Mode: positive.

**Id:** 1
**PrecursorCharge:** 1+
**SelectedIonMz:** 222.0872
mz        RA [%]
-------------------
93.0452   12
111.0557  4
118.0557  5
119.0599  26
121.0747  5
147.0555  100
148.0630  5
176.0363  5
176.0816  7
C10H12N3O3+; most likely C10H11N3O3 as [M+H]+. No structure assigned. Likely class: Carboxylic acids and derivatives. Confidence 0.83. RT = 2.1 min.
Peaks: m/z 93.0452 C5H5N2+ (C5H7NO3 lost); m/z 119.0599 C7H7N2+ (C3H5NO3 lost); m/z 147.0555 C8H7N2O+ (C2H5NO2 lost); m/z 176.0816 C9H10N3O+ (CH2O2 lost)

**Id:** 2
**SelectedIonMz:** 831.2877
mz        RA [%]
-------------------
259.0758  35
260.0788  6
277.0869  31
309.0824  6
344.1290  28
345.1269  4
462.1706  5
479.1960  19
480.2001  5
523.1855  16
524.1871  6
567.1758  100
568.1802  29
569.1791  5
Unknown. RT = 2.0 min

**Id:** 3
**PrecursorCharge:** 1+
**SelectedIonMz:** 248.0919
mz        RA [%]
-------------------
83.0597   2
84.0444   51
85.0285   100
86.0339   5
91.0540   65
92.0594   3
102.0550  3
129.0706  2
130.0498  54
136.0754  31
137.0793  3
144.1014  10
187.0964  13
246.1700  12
C13H14NO4+; most likely C13H13NO4 as [M+H]+. No structure assigned. Confidence 0.74. RT = 2.0 min.
Peaks: m/z 84.0444 C4H6NO+ (C9H8O3 lost); m/z 85.0285 C4H5O2+ (C9H9NO2 lost); m/z 91.0540 C7H7+ (C6H7NO4 lost); m/z 130.0498 C5H8NO3+ (C8H6O lost); m/z 136.0754 C8H10NO+ (C5H4O3 lost)

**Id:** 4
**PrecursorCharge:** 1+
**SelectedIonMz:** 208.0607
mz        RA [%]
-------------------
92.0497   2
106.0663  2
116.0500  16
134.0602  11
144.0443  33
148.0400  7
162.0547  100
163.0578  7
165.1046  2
C10H10NO4+; most likely C10H9NO4 as [M+H]+. No structure assigned. Likely class: Indoles and derivatives. Confidence 1.00. RT = 1.8 min.
Peaks: m/z 116.0500 C8H6N+ (C2H4O4 lost); m/z 134.0602 C8H8NO+ (C2H2O3 lost); m/z 144.0443 C9H6NO+ (CH2O2 + H2O lost); m/z 148.0400 C8H6NO2+ (C2H4O2 lost); m/z 162.0547 C9H8NO2+ (CH2O2 lost)
Possible structures for C10H9NO4 [M+H]+ (probability): 0.14 2-(7-hydroxy-2-oxo-1,3-dihydroindol-3-yl)acetic acid, O=C(O)CC1C(=O)Nc2c(O)cccc21; 0.05 2-(6-hydroxy-2-oxo-1,3-dihydroindol-3-yl)acetic acid, O=C(O)CC1C(=O)Nc2cc(O)ccc21; 0.03 2-(5-hydroxy-2-oxo-1,3-dihydroindol-3-yl)acetic acid, O=C(O)CC1C(=O)Nc2ccc(O)cc21 (in silico); 0.78 not listed

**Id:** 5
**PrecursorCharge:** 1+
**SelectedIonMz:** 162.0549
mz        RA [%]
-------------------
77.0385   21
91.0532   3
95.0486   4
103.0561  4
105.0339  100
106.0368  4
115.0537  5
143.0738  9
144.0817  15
Ion formula C9H8NO2+; adduct and structure open. Confidence 0.96. RT = 1.6 min.
Peaks: m/z 77.0385 C6H5+ (C3H3NO2 lost); m/z 95.0486 C6H7O+ (C3HNO lost); m/z 105.0339 C7H5O+ (C2H3NO lost)

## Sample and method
Source: Homo sapiens
Acquired on: maXis
Study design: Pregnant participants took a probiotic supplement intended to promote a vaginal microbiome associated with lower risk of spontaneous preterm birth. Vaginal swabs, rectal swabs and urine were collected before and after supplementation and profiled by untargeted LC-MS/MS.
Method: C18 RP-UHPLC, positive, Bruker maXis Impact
Treatment: before probiotic supplement
Material: urine
Clinical group: pregnant
Dataset: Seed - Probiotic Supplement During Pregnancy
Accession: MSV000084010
